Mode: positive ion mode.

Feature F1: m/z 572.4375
89.0597:100[C4H9O2+] 133.0860:40[C6H13O3+] 90.0630:22 134.0895:12 85.1012:10[C6H13+] 177.1129:9[C8H17O4+] 87.0440:8[C4H7O2+] 416.2600:6 117.0909:6[C6H13O2+] 73.0646:6[C4H9O+] 556.4185:4 86.1049:3 221.1400:3 415.2567:3
ID: Ion C28H62NO10+, likely [M+NH4]+ of C28H58O10; structure open. Retention time: 611 s.
Structure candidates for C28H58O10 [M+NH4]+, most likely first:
CCCCCCCCCCOCCOCCOCCOCCOCCOCCOCCOCCOCCO: 13%
CCCCCCC(CCC)OCCOCCOCCOCCOCCOCCOCCOCCOCCO: 5%
CCCCCCCCC(C)OCCOCCOCCOCCOCCOCCOCCOCCOCCO (in silico): 4%
not listed: 78%

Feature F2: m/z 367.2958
115.0874:100[C5H11N2O+] 70.0655:33[C4H8N+] 114.0557:7[C5H8NO2+] 141.0670:4 91.0547:3 115.0587:3 349.2880:3 95.0858:3 97.0762:2 167.0921:2 330.7207:2 130.1578:2 81.0702:2 86.0610:2
ID: Best ion formula, uncertain: C21H39N2O3+. Retention time: 594 s.
Structure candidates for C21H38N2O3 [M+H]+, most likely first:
CCCCCCCCCCCCCC(=O)CC(=O)NC1CCCNC1=O (in silico): 14%
not listed: 86%

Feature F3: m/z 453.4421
180.1749:100[C12H22N+] 140.1434:40[C9H18N+] 453.4418:35[precursor] 70.0650:26[C4H8N+] 296.2953:26[C19H38NO+] 198.1854:17[C12H24NO+] 142.1590:12[C9H20N+] 435.4316:10[C28H55N2O+ loss of H2O] 88.0756:7[C4H10NO+] 86.0599:7[C4H8NO+] 326.3058:6[C20H40NO2+] 208.2063:4 325.3216:4 128.1434:3
ID: Ion formula C28H57N2O2+; adduct and structure open. Retention time: 607 s.

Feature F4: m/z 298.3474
298.3470:100[precursor] 57.0696:19[C4H9+] 136.0614:13 74.0963:6[C4H12N+] 71.0852:6[C5H11+] 128.1431:3[C8H18N+] 283.9098:3 65.9238:3 69.0693:2[C5H9+]
ID: Ion formula C20H44N+; adduct and structure open. Retention time: 606 s.

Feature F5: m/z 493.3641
221.1654:100[C13H21N2O+] 203.1546:84[C13H19N2+] 204.1387:79[C13H18NO+] 267.1709:64[C14H23N2O3+] 239.1395:51[C12H19N2O3+] 178.1230:35[C11H16NO+] 70.0651:34[C4H8N+] 222.1493:27[C13H20NO2+] 241.1550:23[C12H21N2O3+] 152.1073:22[C9H14NO+] 222.1128:21[C12H16NO3+] 493.3625:21[precursor] 116.0707:16[C5H10NO2+] 475.3528:12[C28H47N2O4+ loss of H2O]
ID: Best ion formula, uncertain: C28H49N2O5+. Retention time: 617 s.

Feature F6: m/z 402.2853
130.0500:100[C5H8NO3+] 148.0606:79[C5H10NO4+] 84.0443:58[C4H6NO+] 102.0549:31[C4H8NO2+] 69.0698:5[C5H9+] 384.2770:5 121.1013:4[C9H13+] 83.0855:4[C6H11+] 97.1012:4 135.1170:3 81.0698:3 237.2224:3 219.2116:3 95.0855:3
ID: Ion C21H40NO6+, likely [M+H]+ of C21H39NO6; structure open. Likely class: Carboxylic acids and derivatives. Retention time: 610 s.
Structure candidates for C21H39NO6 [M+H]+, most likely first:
3-hydroxyhexadecanoyl glutamic acid, CCCCCCCCCCCCCC(O)CC(=O)NC(CCC(=O)O)C(=O)O (in silico): 11%
2-(16-hydroxyhexadecanoylamino)pentanedioic acid, O=C(O)CCC(NC(=O)CCCCCCCCCCCCCCCO)C(=O)O: 9%
not listed: 80%

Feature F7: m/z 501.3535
115.0866:100[C5H11N2O+] 483.3455:26 369.3128:25[C21H41N2O3+] 70.0651:23[C4H8N+] 229.1197:17 157.0974:15[C7H13N2O2+] 211.1082:13[C10H15N2O3+] 351.3026:13 166.0869:9[C9H12NO2+] 89.0597:7 148.0760:7[C9H10NO+] 393.3138:7 158.0815:5[C7H12NO3+] 419.3280:4[C25H43N2O3+ loss of CH6O4]
ID: Ion formula C26H49N2O7+; adduct and structure open. Retention time: 598 s.

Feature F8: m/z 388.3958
388.3941:100[precursor] 91.0543:88[C7H7+] 296.3316:28[C20H42N+ loss of C7H8] 220.2063:16[C15H26N+] 115.0866:4 70.0652:2 192.1748:1 116.0706:1 89.0597:1 116.0901:1
ID: N-Benzyldimethylstearyl ammonium, CCCCCCCCCCCCCCCCCC[N+](C)(C)Cc1ccccc1 or a close isomer (C27H50N, [M]+). Likely class: Benzene and substituted derivatives. Retention time: 617 s.
Structure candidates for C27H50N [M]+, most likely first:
N-Benzyldimethylstearyl ammonium, CCCCCCCCCCCCCCCCCC[N+](C)(C)Cc1ccccc1: 93%
not listed: 7%

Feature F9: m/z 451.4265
180.1748:100[C12H22N+] 140.1433:43[C9H18N+] 451.4276:35[precursor] 70.0649:34[C4H8N+] 294.2801:21[C19H36NO+] 198.1855:21[C12H24NO+] 142.1590:13[C9H20N+] 88.0755:8[C4H10NO+] 223.1805:8[C13H23N2O+] 433.4169:7[C28H53N2O+ loss of H2O] 323.3073:5[C20H39N2O+] 128.1429:4[C8H18N+] 86.0600:4[C4H8NO+] 69.0697:4[C5H9+]
ID: Best ion formula, uncertain: C28H55N2O2+. Retention time: 592 s.

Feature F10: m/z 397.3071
98.0598:100[C5H8NO+] 161.0921:41[C6H13N2O3+] 70.0649:30[C4H8N+] 143.0815:14[C6H11N2O2+] 115.0865:6[C5H11N2O+] 69.0696:3[C5H9+] 397.3113:3 89.0595:2 83.0853:2[C6H11+] 116.0704:2[C5H10NO2+] 126.0552:2[C6H8NO2+] 97.1007:2[C7H13+] 81.0696:2[C6H9+] 227.1289:2
ID: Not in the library, but it fragments like FA 16:1 amide of ornithine offset by +27.9949 = +CO. 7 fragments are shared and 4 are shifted. That gives C22H40N2O4 ([M+H]+). The link is tentative. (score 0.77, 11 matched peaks). Retention time: 604 s.

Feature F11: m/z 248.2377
248.2375:100[precursor] 93.0569:12[C6H7N+•] 94.0648:11[C6H8N+] 106.0647:5[C7H8N+]
ID: Ion formula C17H30N+; adduct and structure open. Retention time: 601 s.

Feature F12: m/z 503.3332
130.0500:100[C5H8NO3+] 120.0656:63[C4H10NO3+] 186.0764:58[C8H12NO4+] 231.0981:54[C9H15N2O5+] 102.0550:34[C4H8NO2+] 249.1086:32[C9H17N2O6+] 185.0923:28[C8H13N2O3+] 74.0601:27[C3H8NO+] 84.0445:24[C4H6NO+] 140.0707:23[C7H10NO2+] 485.3219:17[C25H45N2O7+ loss of H2O] 254.2482:11[C16H32NO+] 237.2217:9[C16H29O+] 366.2641:9[C21H36NO4+]
ID: Ion C25H47N2O8+, likely [M+H]+ of C25H46N2O8; structure open. Retention time: 591 s.

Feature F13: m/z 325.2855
98.0600:100[C5H8NO+] 70.0650:86[C4H8N+] 115.0866:21[C5H11N2O+] 86.0963:8 325.2858:7[precursor] 95.0855:6[C7H11+] 280.2647:6[C18H34NO+ loss of CH3NO] 91.0542:6 81.0698:4[C6H9+] 71.0853:4[C5H11+] 71.0490:4[C4H7O+] 142.0161:3 69.0698:3[C5H9+] 67.0541:3[C5H7+]
ID: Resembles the [M+H]+ spectrum of Ornithine-C14:0 (CCCCCCCCCCCCCC(=O)NC(CCCN)C(=O)O, m/z 343.2955); the precursor differs by -H2O. 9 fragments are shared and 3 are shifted. Ion formula C19H37N2O2+. Reads as water lost: an anhydro form, or an in-source dehydration ion of the same compound. The scaffold is a hypothesis. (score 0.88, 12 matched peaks). Retention time: 600 s.

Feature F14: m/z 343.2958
98.0601:100[C5H8NO+] 70.0651:86[C4H8N+] 115.0867:27[C5H11N2O+] 325.2867:12 296.2965:7 280.2653:6 88.0757:5[C4H10NO+] 268.2651:4 133.0975:4[C5H13N2O2+] 95.0855:4[C7H11+] 71.0855:3 97.0760:3 71.0491:2 81.0699:2
ID: Ion formula C19H39N2O3+; adduct and structure open. Retention time: 600 s.

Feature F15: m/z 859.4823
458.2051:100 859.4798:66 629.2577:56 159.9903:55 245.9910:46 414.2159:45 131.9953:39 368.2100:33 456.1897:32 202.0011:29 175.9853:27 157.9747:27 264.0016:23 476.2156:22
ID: Unknown. Retention time: 610 s.

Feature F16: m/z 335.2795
89.0598:100 133.0862:32 195.1234:19[C8H19O5+] 71.0855:15[C5H11+] 85.1012:11[C6H13+] 151.0968:6[C6H15O4+] 107.0701:4 81.0698:3 71.0896:3 177.1125:2 216.8497:2 224.9678:2
ID: Ion C18H39O5+, likely [M+H]+ of C18H38O5; structure open. Retention time: 612 s.
Structure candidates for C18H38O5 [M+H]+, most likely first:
2-[2-[2-(2-decoxyethoxy)ethoxy]ethoxy]ethanol, CCCCCCCCCCOCCOCCOCCOCCO: 44%
2-[2-[2-[2-(8-methylnonoxy)ethoxy]ethoxy]ethoxy]ethanol, CC(C)CCCCCCCOCCOCCOCCOCCO: 4%
2-[2-[2-[2-(3-methylnonoxy)ethoxy]ethoxy]ethoxy]ethanol, CCCCCCC(C)CCOCCOCCOCCOCCO: 3%
not listed: 49%

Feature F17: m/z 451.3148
151.0843:100[C6H12N2NaO+] 451.3162:87[precursor] 197.0900:37[C7H14N2NaO3+] 152.0682:22[C6H11NNaO2+] 89.0595:13 133.0862:9 239.1004:9[C9H16N2NaO4+] 70.0649:6[C4H8N+] 112.1403:4
ID: Ion C23H44N2NaO5+, likely [M+Na]+ of C23H44N2O5; structure open. Retention time: 605 s.

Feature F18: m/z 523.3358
523.3371:100[precursor] 318.2414:32 433.3063:28[C25H41N2O4+ loss of CH7NaO3] 95.0855:21[C7H11+] 463.3151:19[C24H44N2NaO5+ loss of C2H4O2] 81.0698:18[C6H9+] 479.3103:14 83.0854:12[C6H11+] 391.2954:11[C23H39N2O3+] 269.1109:11[C10H18N2NaO5+] 109.1012:11[C8H13+] 71.0854:11[C5H11+] 403.2942:10 89.0597:10
ID: Ion formula C26H48N2NaO7+; adduct and structure open. This ion alone may not settle the call. Retention time: 599 s.

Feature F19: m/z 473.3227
130.0500:100[C5H8NO3+] 156.0658:68[C7H10NO3+] 219.0985:55[C8H15N2O5+] 90.0549:46[C3H8NO2+] 84.0443:25[C4H6NO+] 128.0707:23[C6H10NO2+] 70.0651:23[C4H8N+] 201.0874:19[C8H13N2O4+] 202.0718:18[C8H12NO5+] 254.2486:15[C16H32NO+] 219.1352:13 237.2216:13[C16H29O+] 237.1685:11 366.2650:11[C21H36NO4+]
ID: Ion C24H45N2O7+, likely [M+H]+ of C24H44N2O7; structure open. Likely class: Carboxylic acids and derivatives. Retention time: 601 s.
Structure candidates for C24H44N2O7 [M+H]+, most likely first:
CCCCCCCCCCCCCC(O)CC(=O)NC(CCC(=O)NC(C)C(=O)O)C(=O)O (in silico): 11%
not listed: 89%

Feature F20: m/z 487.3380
169.0972:100[C8H13N2O2+] 215.1027:89[C9H15N2O4+] 128.0706:84[C6H10NO2+] 152.0706:64[C8H10NO2+] 233.1133:49[C9H17N2O5+] 187.1077:38[C8H15N2O3+] 173.0921:37[C7H13N2O3+] 151.0866:28[C8H11N2O+] 70.0652:19[C4H8N+] 254.2478:16[C16H32NO+] 116.0706:15[C5H10NO2+] 451.3159:11[C25H43N2O5+ loss of 2 H2O] 469.3253:11[C25H45N2O6+ loss of H2O] 170.0814:7[C8H12NO3+]
ID: Ion C25H47N2O7+, likely [M+H]+ of C25H46N2O7; structure open. Likely class: Carboxylic acids and derivatives. Retention time: 597 s.

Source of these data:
Species: Burkholderia
Acquired on: Orbitrap ID-X
Study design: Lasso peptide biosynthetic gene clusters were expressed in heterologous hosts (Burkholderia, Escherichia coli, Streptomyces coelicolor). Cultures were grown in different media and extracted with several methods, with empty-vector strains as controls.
Method: Orbitrap ID-X LC-MS/MS
Medium: M20
Extract: butanol
Data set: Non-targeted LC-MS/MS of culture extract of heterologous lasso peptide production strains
